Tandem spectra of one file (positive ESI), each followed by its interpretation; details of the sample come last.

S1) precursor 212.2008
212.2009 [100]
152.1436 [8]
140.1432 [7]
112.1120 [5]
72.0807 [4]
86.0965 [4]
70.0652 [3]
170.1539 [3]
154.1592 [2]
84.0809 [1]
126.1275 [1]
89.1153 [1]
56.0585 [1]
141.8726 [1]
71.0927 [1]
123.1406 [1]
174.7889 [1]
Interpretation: Ion formula C13H26NO+; adduct and structure open. Elutes at 903 s. Energy setting: 21.
Assigned peaks: m/z 70.0652 C4H8N+ (loss of C9H18O); m/z 72.0807 C4H10N+ (loss of C9H16O); m/z 84.0809 C5H10N+ (loss of C8H16O); m/z 86.0965 C5H12N+ (loss of C8H14O); m/z 112.1120 C7H14N+ (loss of C6H12O); m/z 126.1275 C8H16N+ (loss of C5H10O); m/z 140.1432 C9H18N+ (loss of C4H8O); m/z 152.1436 C10H18N+ (loss of C3H8O); m/z 154.1592 C10H20N+ (loss of C3H6O); m/z 170.1539 C10H20NO+ (loss of C3H6); m/z 212.2009 C13H26NO+ precursor

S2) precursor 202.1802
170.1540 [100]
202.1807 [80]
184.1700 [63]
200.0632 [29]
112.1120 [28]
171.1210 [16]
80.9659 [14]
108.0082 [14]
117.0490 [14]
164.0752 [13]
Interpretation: Likely formula C11H23NO2 ([M+H]+, ion C11H24NO2+). Elutes at 905 s. Energy setting: 21.
Assigned peaks: m/z 112.1120 C7H14N+ (loss of C4H10O2); m/z 170.1540 C10H20NO+ (loss of CH4O); m/z 184.1700 C11H22NO+ (loss of H2O); m/z 202.1807 C11H24NO2+ precursor
Candidates for C11H23NO2 [M+H]+, with the chance of each: 0.11 11-aminoundecanoicacid, NCCCCCCCCCCC(=O)O; 0.89 other

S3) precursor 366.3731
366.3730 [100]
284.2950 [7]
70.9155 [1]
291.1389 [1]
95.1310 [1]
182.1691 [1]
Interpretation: Ion formula C24H48NO+; adduct and structure open. Elutes at 909 s. Energy setting: 21.
Assigned peaks: m/z 284.2950 C18H38NO+ (loss of C6H10); m/z 366.3730 C24H48NO+ precursor
Candidates for C24H47NO [M+H]+, with the chance of each: 0.14 N-cyclohexyloctadecanamide, CCCCCCCCCCCCCCCCCC(=O)NC1CCCCC1; 0.86 other

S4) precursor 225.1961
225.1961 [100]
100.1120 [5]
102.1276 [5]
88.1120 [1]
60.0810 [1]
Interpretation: Dicyclohexylurea, O=C(NC1CCCCC1)NC1CCCCC1; C13H24N2O, [M+H]+. No standard was run. Class: Organic carbonic acids and derivatives. Elutes at 909 s. Energy setting: 21.
Assigned peaks: m/z 60.0810 C3H10N+ (loss of C10H15NO); m/z 88.1120 C5H14N+ (loss of C8H11NO); m/z 100.1120 C6H14N+ from *NC1CCCCC1; m/z 102.1276 C6H16N+ (loss of C7H9NO); m/z 225.1961 C13H25N2O+ precursor
Candidates for C13H24N2O [M+H]+, with the chance of each: 0.92 Dicyclohexylurea, O=C(NC1CCCCC1)NC1CCCCC1; 0.08 other

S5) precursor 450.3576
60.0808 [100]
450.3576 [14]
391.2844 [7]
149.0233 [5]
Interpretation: Ion formula C27H48NO4+; adduct and structure open. Elutes at 910 s. Energy setting: 21.
Assigned peaks: m/z 60.0808 C3H10N+; m/z 149.0233 C8H5O3+; m/z 391.2844 C24H39O4+ (loss of C3H9N); m/z 450.3576 C27H48NO4+ precursor

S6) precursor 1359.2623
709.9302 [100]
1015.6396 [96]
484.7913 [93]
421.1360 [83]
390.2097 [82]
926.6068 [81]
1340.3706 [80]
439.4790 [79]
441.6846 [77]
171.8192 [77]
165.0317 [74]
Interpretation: No annotation. Elutes at 911 s. Energy setting: 21.

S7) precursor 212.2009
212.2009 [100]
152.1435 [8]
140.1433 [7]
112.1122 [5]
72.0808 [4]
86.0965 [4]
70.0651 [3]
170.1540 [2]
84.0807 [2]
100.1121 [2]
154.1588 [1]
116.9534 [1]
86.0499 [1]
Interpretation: Ion formula C13H26NO+; adduct and structure open. Elutes at 911 s. Energy setting: 21.
Assigned peaks: m/z 70.0651 C4H8N+ (loss of C9H18O); m/z 72.0808 C4H10N+ (loss of C9H16O); m/z 84.0807 C5H10N+ (loss of C8H16O); m/z 86.0965 C5H12N+ (loss of C8H14O); m/z 100.1121 C6H14N+ (loss of C7H12O); m/z 112.1122 C7H14N+ (loss of C6H12O); m/z 140.1433 C9H18N+ (loss of C4H8O); m/z 152.1435 C10H18N+ (loss of C3H8O); m/z 154.1588 C10H20N+ (loss of C3H6O); m/z 170.1540 C10H20NO+ (loss of C3H6); m/z 212.2009 C13H26NO+ precursor

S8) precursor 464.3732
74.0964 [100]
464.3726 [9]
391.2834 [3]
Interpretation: Best ion formula, uncertain: C28H50NO4+. Elutes at 913 s. Energy setting: 21.
Assigned peaks: m/z 74.0964 C4H12N+; m/z 464.3726 C28H50NO4+ precursor

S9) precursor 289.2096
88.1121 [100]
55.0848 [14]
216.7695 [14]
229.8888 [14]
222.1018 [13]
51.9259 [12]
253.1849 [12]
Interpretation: Unassigned. Elutes at 914 s. Energy setting: 21.

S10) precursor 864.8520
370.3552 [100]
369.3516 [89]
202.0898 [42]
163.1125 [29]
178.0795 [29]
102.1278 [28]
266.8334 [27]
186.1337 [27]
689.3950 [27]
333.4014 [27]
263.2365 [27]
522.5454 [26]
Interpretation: No annotation. Elutes at 916 s. Energy setting: 21.

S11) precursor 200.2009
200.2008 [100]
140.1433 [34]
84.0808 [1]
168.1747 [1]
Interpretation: Likely formula C12H25NO ([M+H]+, ion C12H26NO+). Elutes at 917 s. Energy setting: 21.
Assigned peaks: m/z 140.1433 C9H18N+ (loss of C3H8O); m/z 200.2008 C12H26NO+ precursor

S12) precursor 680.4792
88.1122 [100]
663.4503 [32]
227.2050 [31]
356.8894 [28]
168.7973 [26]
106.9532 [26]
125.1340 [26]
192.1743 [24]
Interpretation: Ion formula C42H67NO4P+; adduct and structure open. Another ion of the same compound would help confirm this. Elutes at 917 s. Energy setting: 21.
Assigned peaks: m/z 106.9532 CO4P+; m/z 192.1743 C13H22N+

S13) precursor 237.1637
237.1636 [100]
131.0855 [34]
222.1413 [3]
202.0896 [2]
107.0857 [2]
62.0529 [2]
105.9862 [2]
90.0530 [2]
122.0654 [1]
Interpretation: Ion formula C18H21+; adduct and structure open. Elutes at 917 s. Energy setting: 21.
Assigned peaks: m/z 107.0857 C8H11+ (loss of C10H10); m/z 131.0855 C10H11+ (loss of C8H10); m/z 237.1636 C18H21+ precursor
Candidates, with the chance of each: 0.08 1,1-bis(3,5-dimethylphenyl)ethanol, Cc1cc(C)cc(C(C)(O)c2cc(C)cc(C)c2)c1 as [M+H-H2O]+; 0.05 4-[1-(3,4-dimethylphenyl)ethenyl]-1,2-dimethylbenzene, C=C(c1ccc(C)c(C)c1)c1ccc(C)c(C)c1 as [M+H]+; 0.04 1-[1-(3,5-dimethylphenyl)ethenyl]-3,5-dimethylbenzene, C=C(c1cc(C)cc(C)c1)c1cc(C)cc(C)c1 as [M+H]+; 0.03 1,1-bis(2,5-dimethylphenyl)ethanol, Cc1ccc(C)c(C(C)(O)c2cc(C)ccc2C)c1 as [M+H-H2O]+; 0.80 other

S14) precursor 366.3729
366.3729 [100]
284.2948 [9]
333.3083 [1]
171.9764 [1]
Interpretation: Ion formula C24H48NO+; adduct and structure open. Elutes at 918 s. Energy setting: 21.
Assigned peaks: m/z 284.2948 C18H38NO+ (loss of C6H10); m/z 366.3729 C24H48NO+ precursor

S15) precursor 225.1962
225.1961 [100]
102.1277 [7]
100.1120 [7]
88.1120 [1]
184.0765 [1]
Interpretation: Dicyclohexylurea, O=C(NC1CCCCC1)NC1CCCCC1; C13H24N2O, [M+H]+. No standard was run. Class: Organic carbonic acids and derivatives. Elutes at 918 s. Energy setting: 21.
Assigned peaks: m/z 88.1120 C5H14N+ (loss of C8H11NO); m/z 100.1120 C6H14N+ from *NC1CCCCC1; m/z 102.1277 C6H16N+ (loss of C7H9NO); m/z 225.1961 C13H25N2O+ precursor
Candidates for C13H24N2O [M+H]+, with the chance of each: 0.92 Dicyclohexylurea, O=C(NC1CCCCC1)NC1CCCCC1; 0.08 other

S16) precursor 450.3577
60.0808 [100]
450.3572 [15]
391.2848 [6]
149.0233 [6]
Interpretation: Ion formula C27H48NO4+; adduct and structure open. Elutes at 919 s. Energy setting: 21.
Assigned peaks: m/z 60.0808 C3H10N+; m/z 149.0233 C8H5O3+; m/z 391.2848 C24H39O4+ (loss of C3H9N); m/z 450.3572 C27H48NO4+ precursor

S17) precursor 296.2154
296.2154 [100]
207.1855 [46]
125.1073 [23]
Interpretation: Best ion formula, uncertain: C16H30N3S+. Elutes at 919 s. Energy setting: 21.
Assigned peaks: m/z 125.1073 C7H13N2+ (loss of C9H17NS); m/z 207.1855 C13H23N2+ (loss of C3H7NS); m/z 296.2154 C16H30N3S+ precursor

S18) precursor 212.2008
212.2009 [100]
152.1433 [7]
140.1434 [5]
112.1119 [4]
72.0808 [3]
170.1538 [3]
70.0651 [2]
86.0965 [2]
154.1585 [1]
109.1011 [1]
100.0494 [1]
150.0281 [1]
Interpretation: Ion formula C13H26NO+; adduct and structure open. Elutes at 920 s. Energy setting: 21.
Assigned peaks: m/z 70.0651 C4H8N+ (loss of C9H18O); m/z 72.0808 C4H10N+ (loss of C9H16O); m/z 86.0965 C5H12N+ (loss of C8H14O); m/z 109.1011 C8H13+ (loss of C5H13NO); m/z 112.1119 C7H14N+ (loss of C6H12O); m/z 140.1434 C9H18N+ (loss of C4H8O); m/z 152.1433 C10H18N+ (loss of C3H8O); m/z 154.1585 C10H20N+ (loss of C3H6O); m/z 170.1538 C10H20NO+ (loss of C3H6); m/z 212.2009 C13H26NO+ precursor

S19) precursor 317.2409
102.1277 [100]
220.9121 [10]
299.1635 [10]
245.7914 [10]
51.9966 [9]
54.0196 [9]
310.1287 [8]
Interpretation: Not annotated. Elutes at 920 s. Energy setting: 21.

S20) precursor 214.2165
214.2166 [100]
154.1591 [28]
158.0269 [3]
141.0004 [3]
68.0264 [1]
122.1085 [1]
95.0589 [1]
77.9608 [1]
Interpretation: Likely formula C13H27NO ([M+H]+, ion C13H28NO+). Elutes at 920 s. Energy setting: 21.
Assigned peaks: m/z 154.1591 C10H20N+ (loss of C3H8O); m/z 214.2166 C13H28NO+ precursor

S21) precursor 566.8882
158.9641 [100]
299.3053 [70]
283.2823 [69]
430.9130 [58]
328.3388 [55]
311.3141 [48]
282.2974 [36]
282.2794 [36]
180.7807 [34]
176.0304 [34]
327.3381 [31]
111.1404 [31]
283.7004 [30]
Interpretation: No confident match or formula. Elutes at 920 s. Energy setting: 21.

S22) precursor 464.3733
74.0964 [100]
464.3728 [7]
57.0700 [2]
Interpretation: Best ion formula, uncertain: C28H50NO4+. Elutes at 922 s. Energy setting: 21.
Assigned peaks: m/z 74.0964 C4H12N+; m/z 464.3728 C28H50NO4+ precursor

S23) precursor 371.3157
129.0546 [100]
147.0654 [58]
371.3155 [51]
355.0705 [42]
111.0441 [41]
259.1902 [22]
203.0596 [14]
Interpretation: Likely formula C22H42O4 ([M+H]+, ion C22H43O4+). Class: Fatty Acyls. Elutes at 924 s. Energy setting: 21.
Assigned peaks: m/z 111.0441 C6H7O2+; m/z 129.0546 C6H9O3+; m/z 147.0654 C6H11O4+; m/z 259.1902 C14H27O4+ (loss of C8H16); m/z 371.3155 C22H43O4+ precursor
Candidates for C22H42O4 [M+H]+, with the chance of each: 0.30 Di(2-ethylhexyl) adipate, CCCCC(CC)COC(=O)CCCCC(=O)OCC(CC)CCCC; 0.05 bis(2,2,4-trimethylpentyl) hexanedioate, CC(C)CC(C)(C)COC(=O)CCCCC(=O)OCC(C)(C)CC(C)C; 0.04 Dioctyl adipate, CCCCCCCCOC(=O)CCCCC(=O)OCCCCCCCC; 0.61 other

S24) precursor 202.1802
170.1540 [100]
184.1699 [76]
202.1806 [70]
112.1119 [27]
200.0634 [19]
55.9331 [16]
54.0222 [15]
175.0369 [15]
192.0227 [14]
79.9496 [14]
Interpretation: Likely formula C11H23NO2 ([M+H]+, ion C11H24NO2+). Elutes at 924 s. Energy setting: 21.
Assigned peaks: m/z 112.1119 C7H14N+ (loss of C4H10O2); m/z 170.1540 C10H20NO+ (loss of CH4O); m/z 184.1699 C11H22NO+ (loss of H2O); m/z 202.1806 C11H24NO2+ precursor
Candidates for C11H23NO2 [M+H]+, with the chance of each: 0.11 11-aminoundecanoicacid, NCCCCCCCCCCC(=O)O; 0.89 other

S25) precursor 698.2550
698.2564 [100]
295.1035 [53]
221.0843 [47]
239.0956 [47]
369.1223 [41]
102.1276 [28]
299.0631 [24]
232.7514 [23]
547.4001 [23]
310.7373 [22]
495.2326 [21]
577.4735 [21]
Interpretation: No annotation. Elutes at 925 s. Energy setting: 21.

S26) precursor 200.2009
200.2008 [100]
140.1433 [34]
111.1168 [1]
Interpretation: Likely formula C12H25NO ([M+H]+, ion C12H26NO+). Elutes at 926 s. Energy setting: 21.
Assigned peaks: m/z 140.1433 C9H18N+ (loss of C3H8O); m/z 200.2008 C12H26NO+ precursor

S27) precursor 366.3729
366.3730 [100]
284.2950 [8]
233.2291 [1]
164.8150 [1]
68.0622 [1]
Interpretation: Ion formula C24H48NO+; adduct and structure open. Elutes at 927 s. Energy setting: 21.
Assigned peaks: m/z 284.2950 C18H38NO+ (loss of C6H10); m/z 366.3730 C24H48NO+ precursor
Candidates for C24H47NO [M+H]+, with the chance of each: 0.10 N-cyclohexyloctadecanamide, CCCCCCCCCCCCCCCCCC(=O)NC1CCCCC1; 0.90 other

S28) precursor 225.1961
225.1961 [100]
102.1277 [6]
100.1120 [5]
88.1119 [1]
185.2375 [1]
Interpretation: Dicyclohexylurea, O=C(NC1CCCCC1)NC1CCCCC1; C13H24N2O, [M+H]+. No standard was run. Class: Organic carbonic acids and derivatives. Elutes at 927 s. Energy setting: 21.
Assigned peaks: m/z 88.1119 C5H14N+ (loss of C8H11NO); m/z 100.1120 C6H14N+ from *NC1CCCCC1; m/z 102.1277 C6H16N+ (loss of C7H9NO); m/z 225.1961 C13H25N2O+ precursor
Candidates for C13H24N2O [M+H]+, with the chance of each: 0.92 Dicyclohexylurea, O=C(NC1CCCCC1)NC1CCCCC1; 0.08 other

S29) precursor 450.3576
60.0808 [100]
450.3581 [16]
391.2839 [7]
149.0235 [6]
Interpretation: Ion formula C27H48NO4+; adduct and structure open. Elutes at 927 s. Energy setting: 21.
Assigned peaks: m/z 60.0808 C3H10N+; m/z 149.0235 C8H5O3+; m/z 391.2839 C24H39O4+ (loss of C3H9N); m/z 450.3581 C27H48NO4+ precursor

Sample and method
Organism or sample type: Homo sapiens; human cytomegalovirus
Instrument: Thermo Orbitrap Exploris 240
Material: cultured primary fibroblast cells
Method: positive mode, reversed phase C18
Dose: 100 ug/mL
Strain: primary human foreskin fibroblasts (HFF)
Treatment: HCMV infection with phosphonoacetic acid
Time: 72 hours post infection
Dataset: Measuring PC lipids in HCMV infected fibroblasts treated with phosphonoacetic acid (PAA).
